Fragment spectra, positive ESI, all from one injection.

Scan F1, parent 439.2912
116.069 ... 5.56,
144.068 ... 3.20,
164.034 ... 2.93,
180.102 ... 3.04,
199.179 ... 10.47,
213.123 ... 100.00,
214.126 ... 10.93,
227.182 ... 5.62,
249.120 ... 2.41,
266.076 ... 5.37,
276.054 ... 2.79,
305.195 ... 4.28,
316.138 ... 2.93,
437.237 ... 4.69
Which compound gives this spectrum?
Likely formula C22H38N4O5 ([M+H]+, ion C22H39N4O5+). Eluted at 170 s.
Peak assignments: 213.123 C10H17N2O3+
Possible structures for C22H38N4O5 [M+H]+ (probability): CCC(C)C(N)C(=O)NC(CC(C)C)C(=O)N1CCCC1C(=O)N1CCCC1C(=O)O (15%) | CCC(C)C(NC(=O)C(N)CC(C)C)C(=O)N1CCCC1C(=O)N1CCCC1C(=O)O (in silico) (6%) | CC(C)CC(N)C(=O)NC(CC(C)C)C(=O)N1CCCC1C(=O)N1CCCC1C(=O)O (in silico) (5%) | CCC(C)C(N)C(=O)NC(C(=O)N1CCCC1C(=O)N1CCCC1C(=O)O)C(C)CC (in silico) (4%) | not listed (70%)

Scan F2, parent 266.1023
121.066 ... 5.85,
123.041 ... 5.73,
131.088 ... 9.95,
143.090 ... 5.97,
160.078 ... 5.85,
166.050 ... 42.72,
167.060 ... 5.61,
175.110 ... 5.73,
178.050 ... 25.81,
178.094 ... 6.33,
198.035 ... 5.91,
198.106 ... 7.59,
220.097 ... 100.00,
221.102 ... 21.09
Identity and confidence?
Ion formula C13H16NO5+; adduct and structure open. Eluted at 188 s.
Peak assignments: 220.097 C12H14NO3+ (loss of CH2O2) | 178.050 C9H8NO3+ (loss of C4H8O2) | 166.050 C8H8NO3+

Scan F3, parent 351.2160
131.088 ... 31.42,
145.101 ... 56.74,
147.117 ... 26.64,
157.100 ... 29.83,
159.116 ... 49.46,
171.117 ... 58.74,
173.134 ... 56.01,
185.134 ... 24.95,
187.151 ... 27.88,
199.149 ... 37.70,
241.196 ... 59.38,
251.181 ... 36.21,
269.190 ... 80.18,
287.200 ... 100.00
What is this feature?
Ion formula C20H31O5+; adduct and structure open. Eluted at 227 s.
Peak assignments: 287.200 C19H27O2+ (loss of CH2O2 + H2O) | 269.190 C19H25O+ (loss of CH6O4) | 251.181 C19H23+ | 241.196 C18H25+ | 199.149 C15H19+ | 185.134 C14H17+ | 173.134 C13H17+ | 171.117 C13H15+ | 147.117 C11H15+ | 145.101 C11H13+

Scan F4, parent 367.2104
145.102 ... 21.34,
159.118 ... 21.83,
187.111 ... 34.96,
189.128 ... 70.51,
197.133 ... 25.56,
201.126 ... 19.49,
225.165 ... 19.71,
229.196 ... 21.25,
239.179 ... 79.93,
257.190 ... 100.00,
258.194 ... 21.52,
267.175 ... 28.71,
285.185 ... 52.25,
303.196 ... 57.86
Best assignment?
Likely formula C20H30O6 ([M+H]+, ion C20H31O6+). Eluted at 235 s.
Peak assignments: 303.196 C19H27O3+ (loss of CH2O2 + H2O) | 285.185 C19H25O2+ (loss of CH6O4) | 267.175 C19H23O+ | 257.190 C18H25O+ | 239.179 C18H23+ | 229.196 C17H25+ | 225.165 C17H21+ | 197.133 C15H17+ | 189.128 C13H17O+ | 187.111 C13H15O+ | 159.118 C12H15+ | 145.102 C11H13+

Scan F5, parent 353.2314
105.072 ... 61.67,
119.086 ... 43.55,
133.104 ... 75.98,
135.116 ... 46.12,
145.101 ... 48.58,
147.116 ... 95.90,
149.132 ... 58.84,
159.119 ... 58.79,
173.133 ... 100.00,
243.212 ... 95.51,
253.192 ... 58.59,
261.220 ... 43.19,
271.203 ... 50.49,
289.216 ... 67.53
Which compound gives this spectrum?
Likely formula C20H32O5 ([M+H]+, ion C20H33O5+). Eluted at 245 s.
Peak assignments: 289.216 C19H29O2+ (loss of CH2O2 + H2O) | 243.212 C18H27+ | 173.133 C13H17+ | 149.132 C11H17+ | 147.116 C11H15+ | 145.101 C11H13+ | 119.086 C9H11+

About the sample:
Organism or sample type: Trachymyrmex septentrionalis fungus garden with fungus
Acquired on: maXis
Study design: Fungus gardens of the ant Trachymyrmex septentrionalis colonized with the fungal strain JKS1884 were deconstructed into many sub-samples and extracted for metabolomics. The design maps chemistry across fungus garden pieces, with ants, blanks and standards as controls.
Sample: material: fungus garden; method: C18 reverse phase, ESI positive, maXis Q-TOF; extract: dichloromethane-methanol 2:1; strain: JKS1884
Dataset: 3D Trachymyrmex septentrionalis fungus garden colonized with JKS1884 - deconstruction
